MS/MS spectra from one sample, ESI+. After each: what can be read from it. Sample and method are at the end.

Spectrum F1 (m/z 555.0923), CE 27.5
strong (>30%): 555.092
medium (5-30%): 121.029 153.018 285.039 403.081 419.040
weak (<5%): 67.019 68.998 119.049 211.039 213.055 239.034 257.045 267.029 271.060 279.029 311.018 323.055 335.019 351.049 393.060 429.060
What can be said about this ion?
Likely formula C30H18O11 ([M+H]+, ion C30H19O11+). Class: Flavonoids.
Peak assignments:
- m/z 67.019 C4H3O+
- m/z 68.998 C3HO2+
- m/z 119.049 C8H7O+
- m/z 121.029 C7H5O2+
- m/z 153.018 C7H5O4+
- m/z 211.039 C13H7O3+
- m/z 213.055 C13H9O3+
- m/z 257.045 C14H9O5+
- m/z 285.039 C15H9O6+
- m/z 323.055 C18H11O6+
- m/z 403.081 C23H15O7+
- m/z 555.092 C30H19O11+ (precursor)

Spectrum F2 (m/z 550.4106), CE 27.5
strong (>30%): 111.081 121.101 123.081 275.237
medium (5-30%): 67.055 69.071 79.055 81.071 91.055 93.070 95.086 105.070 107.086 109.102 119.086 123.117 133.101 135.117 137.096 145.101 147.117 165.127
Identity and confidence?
Likely formula C32H52O6 ([M+NH4]+, ion C32H56NO6+).
Peak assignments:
- m/z 67.055 C5H7+
- m/z 69.071 C5H9+
- m/z 79.055 C6H7+
- m/z 81.071 C6H9+
- m/z 91.055 C7H7+
- m/z 93.070 C7H9+
- m/z 95.086 C7H11+
- m/z 105.070 C8H9+
- m/z 107.086 C8H11+
- m/z 109.102 C8H13+
- m/z 111.081 C7H11O+
- m/z 119.086 C9H11+
- m/z 121.101 C9H13+
- m/z 123.081 C8H11O+
- m/z 123.117 C9H15+
- m/z 133.101 C10H13+
- m/z 135.117 C10H15+
- m/z 137.096 C9H13O+
- m/z 145.101 C11H13+
- m/z 147.117 C11H15+
- m/z 165.127 C11H17O+
- m/z 275.237 C19H31O+
Candidates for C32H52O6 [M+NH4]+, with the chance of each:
- alisol A 24-acetate, CC(=O)OC(C(O)CC(C)C1=C2CC(O)C3C4(C)CCC(=O)C(C)(C)C4CCC3(C)C2(C)CC1)C(C)(C)O (0.08)
- CCC(OC(C)=O)C(C)C1OC1CC(C)C=CC=C(C)C1OC(=O)CC(C)CCC(C)(C)C(O)C=CC1C (0.03)
- none of these (0.89)

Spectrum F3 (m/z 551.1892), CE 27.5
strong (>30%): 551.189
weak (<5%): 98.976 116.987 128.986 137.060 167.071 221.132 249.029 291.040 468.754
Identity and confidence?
Unknown.

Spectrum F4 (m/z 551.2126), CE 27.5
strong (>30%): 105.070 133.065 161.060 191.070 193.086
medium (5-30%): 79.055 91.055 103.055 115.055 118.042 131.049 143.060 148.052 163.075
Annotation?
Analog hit: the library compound | COc1ccc(C(OC2OC(CO)C(O)C(O)C2O)C(CO)Oc2ccc(C=CCO)cc2OC)cc1O | [M+H-H2O]+ | delta +30.0106 | +CH2O. (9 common, 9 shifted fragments) Ion formula C27H35O12+. The formula is firmer than the structure.
Peak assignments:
- m/z 79.055 C6H7+
- m/z 91.055 C7H7+
- m/z 103.055 C8H7+
- m/z 105.070 C8H9+
- m/z 115.055 C9H7+
- m/z 131.049 C9H7O+
- m/z 133.065 C9H9O+
- m/z 161.060 C10H9O2+
- m/z 163.075 C10H11O2+
- m/z 191.070 C11H11O3+
- m/z 193.086 C11H13O3+

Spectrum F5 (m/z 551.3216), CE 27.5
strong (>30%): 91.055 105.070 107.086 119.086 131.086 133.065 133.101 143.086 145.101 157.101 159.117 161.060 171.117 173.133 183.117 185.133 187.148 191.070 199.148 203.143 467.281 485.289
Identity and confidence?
Likely formula C30H46O9 ([M+H]+, ion C30H47O9+).
Peak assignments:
- m/z 91.055 C7H7+
- m/z 105.070 C8H9+
- m/z 107.086 C8H11+
- m/z 119.086 C9H11+
- m/z 131.086 C10H11+
- m/z 133.065 C9H9O+
- m/z 133.101 C10H13+
- m/z 143.086 C11H11+
- m/z 145.101 C11H13+
- m/z 157.101 C12H13+
- m/z 159.117 C12H15+
- m/z 161.060 C10H9O2+
- m/z 171.117 C13H15+
- m/z 173.133 C13H17+
- m/z 183.117 C14H15+
- m/z 185.133 C14H17+
- m/z 187.148 C14H19+
- m/z 191.070 C11H11O3+
- m/z 199.148 C15H19+
- m/z 203.143 C14H19O+
- m/z 467.281 C29H39O5+ loss of CH8O4

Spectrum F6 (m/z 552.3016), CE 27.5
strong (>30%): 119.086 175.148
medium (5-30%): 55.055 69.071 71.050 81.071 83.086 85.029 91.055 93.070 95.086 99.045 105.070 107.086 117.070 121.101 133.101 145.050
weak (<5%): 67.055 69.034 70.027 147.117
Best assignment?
Likely formula C25H42O12 ([M+NH4]+, ion C25H46NO12+). Class: Prenol lipids.
Peak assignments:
- m/z 55.055 C4H7+
- m/z 67.055 C5H7+
- m/z 69.034 C4H5O+
- m/z 69.071 C5H9+
- m/z 71.050 C4H7O+
- m/z 81.071 C6H9+
- m/z 83.086 C6H11+
- m/z 85.029 C4H5O2+
- m/z 91.055 C7H7+
- m/z 93.070 C7H9+
- m/z 95.086 C7H11+
- m/z 99.045 C5H7O2+
- m/z 105.070 C8H9+
- m/z 107.086 C8H11+
- m/z 117.070 C9H9+
- m/z 119.086 C9H11+
- m/z 121.101 C9H13+
- m/z 133.101 C10H13+
- m/z 145.050 C6H9O4+
- m/z 147.117 C11H15+
- m/z 175.148 C13H19+
Candidates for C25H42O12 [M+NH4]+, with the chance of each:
- CC1=C(C=CC(C)OC2OC(CO)C(O)C(O)C2O)C(C)(C)CC(OC2OC(CO)C(O)C(O)C2O)C1 (0.17)
- 3-hydroxy-beta-ionol 3-[glucosyl-(1->6)-glucoside], CC1=C(C=CC(C)O)C(C)(C)CC(OC2OC(COC3OC(CO)C(O)C(O)C3O)C(O)C(O)C2O)C1 (0.09)
- none of these (0.74)

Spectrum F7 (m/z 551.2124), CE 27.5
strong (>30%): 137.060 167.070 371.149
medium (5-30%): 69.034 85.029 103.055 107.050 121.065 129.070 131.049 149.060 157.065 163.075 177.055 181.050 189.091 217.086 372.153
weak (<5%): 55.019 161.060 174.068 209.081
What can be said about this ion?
Composition C27H35O12+; not identified further.
Peak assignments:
- m/z 55.019 C3H3O+
- m/z 69.034 C4H5O+
- m/z 85.029 C4H5O2+
- m/z 103.055 C8H7+
- m/z 107.050 C7H7O+
- m/z 121.065 C8H9O+
- m/z 129.070 C10H9+
- m/z 131.049 C9H7O+
- m/z 137.060 C8H9O2+
- m/z 149.060 C9H9O2+
- m/z 157.065 C11H9O+
- m/z 161.060 C10H9O2+
- m/z 163.075 C10H11O2+
- m/z 167.070 C9H11O3+
- m/z 177.055 C10H9O3+
- m/z 181.050 C9H9O4+
- m/z 189.091 C12H13O2+
- m/z 209.081 C11H13O4+
- m/z 217.086 C13H13O3+
- m/z 371.149 C21H23O6+

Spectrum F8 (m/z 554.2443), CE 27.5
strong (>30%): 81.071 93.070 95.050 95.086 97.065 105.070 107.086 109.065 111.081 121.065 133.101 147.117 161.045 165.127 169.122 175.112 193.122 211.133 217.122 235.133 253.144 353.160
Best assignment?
Likely formula C23H36O14 ([M+NH4]+, ion C23H40NO14+).
Peak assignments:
- m/z 81.071 C6H9+
- m/z 93.070 C7H9+
- m/z 95.050 C6H7O+
- m/z 95.086 C7H11+
- m/z 97.065 C6H9O+
- m/z 105.070 C8H9+
- m/z 107.086 C8H11+
- m/z 109.065 C7H9O+
- m/z 111.081 C7H11O+
- m/z 121.065 C8H9O+
- m/z 133.101 C10H13+
- m/z 147.117 C11H15+
- m/z 161.045 C6H9O5+
- m/z 165.127 C11H17O+
- m/z 169.122 C10H17O2+
- m/z 175.112 C12H15O+
- m/z 193.122 C12H17O2+
- m/z 211.133 C12H19O3+
- m/z 217.122 C14H17O2+
- m/z 235.133 C14H19O3+
- m/z 253.144 C14H21O4+

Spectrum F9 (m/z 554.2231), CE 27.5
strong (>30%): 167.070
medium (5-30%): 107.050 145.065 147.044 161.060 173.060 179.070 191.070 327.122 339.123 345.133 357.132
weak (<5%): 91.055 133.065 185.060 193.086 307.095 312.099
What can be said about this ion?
Likely formula C26H32O12 ([M+NH4]+, ion C26H36NO12+).
Peak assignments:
- m/z 91.055 C7H7+
- m/z 107.050 C7H7O+
- m/z 133.065 C9H9O+
- m/z 145.065 C10H9O+
- m/z 147.044 C9H7O2+
- m/z 161.060 C10H9O2+
- m/z 167.070 C9H11O3+
- m/z 173.060 C11H9O2+
- m/z 179.070 C10H11O3+
- m/z 185.060 C12H9O2+
- m/z 191.070 C11H11O3+
- m/z 193.086 C11H13O3+
- m/z 327.122 C19H19O5+
- m/z 345.133 C19H21O6+

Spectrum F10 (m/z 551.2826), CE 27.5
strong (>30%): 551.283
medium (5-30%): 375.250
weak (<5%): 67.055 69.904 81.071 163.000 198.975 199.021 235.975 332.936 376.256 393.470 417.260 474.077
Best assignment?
No annotation.

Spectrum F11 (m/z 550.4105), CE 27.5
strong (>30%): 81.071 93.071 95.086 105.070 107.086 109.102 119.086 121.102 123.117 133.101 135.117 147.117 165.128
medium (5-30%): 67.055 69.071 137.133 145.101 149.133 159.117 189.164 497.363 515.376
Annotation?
Likely formula C32H52O6 ([M+NH4]+, ion C32H56NO6+). Class: Prenol lipids.
Peak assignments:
- m/z 67.055 C5H7+
- m/z 69.071 C5H9+
- m/z 81.071 C6H9+
- m/z 93.071 C7H9+
- m/z 95.086 C7H11+
- m/z 105.070 C8H9+
- m/z 107.086 C8H11+
- m/z 109.102 C8H13+
- m/z 119.086 C9H11+
- m/z 121.102 C9H13+
- m/z 123.117 C9H15+
- m/z 133.101 C10H13+
- m/z 135.117 C10H15+
- m/z 137.133 C10H17+
- m/z 145.101 C11H13+
- m/z 147.117 C11H15+
- m/z 149.133 C11H17+
- m/z 159.117 C12H15+
- m/z 165.128 C11H17O+
- m/z 189.164 C14H21+
- m/z 497.363 C32H49O4+ loss of 2 H2O + NH3

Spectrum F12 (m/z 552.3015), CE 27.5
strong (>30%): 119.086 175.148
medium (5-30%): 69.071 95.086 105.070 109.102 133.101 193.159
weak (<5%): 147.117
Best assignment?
Likely formula C25H42O12 ([M+NH4]+, ion C25H46NO12+). Class: Prenol lipids.
Peak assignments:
- m/z 69.071 C5H9+
- m/z 95.086 C7H11+
- m/z 105.070 C8H9+
- m/z 109.102 C8H13+
- m/z 119.086 C9H11+
- m/z 133.101 C10H13+
- m/z 147.117 C11H15+
- m/z 175.148 C13H19+
- m/z 193.159 C13H21O+
Candidates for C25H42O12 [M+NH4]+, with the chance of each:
- CC1=C(C=CC(C)OC2OC(CO)C(O)C(O)C2O)C(C)(C)CC(OC2OC(CO)C(O)C(O)C2O)C1 (0.23)
- 3-hydroxy-beta-ionol 3-[glucosyl-(1->6)-glucoside], CC1=C(C=CC(C)O)C(C)(C)CC(OC2OC(COC3OC(CO)C(O)C(O)C3O)C(O)C(O)C2O)C1 (0.06)
- none of these (0.71)

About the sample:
Organism listed for the study: Platycodon grandiflorus
Mass spectrometer: Q Exactive
Dataset: Reference metabolome of Platycodon grandiflorus, several tissues, redundant spectra removed
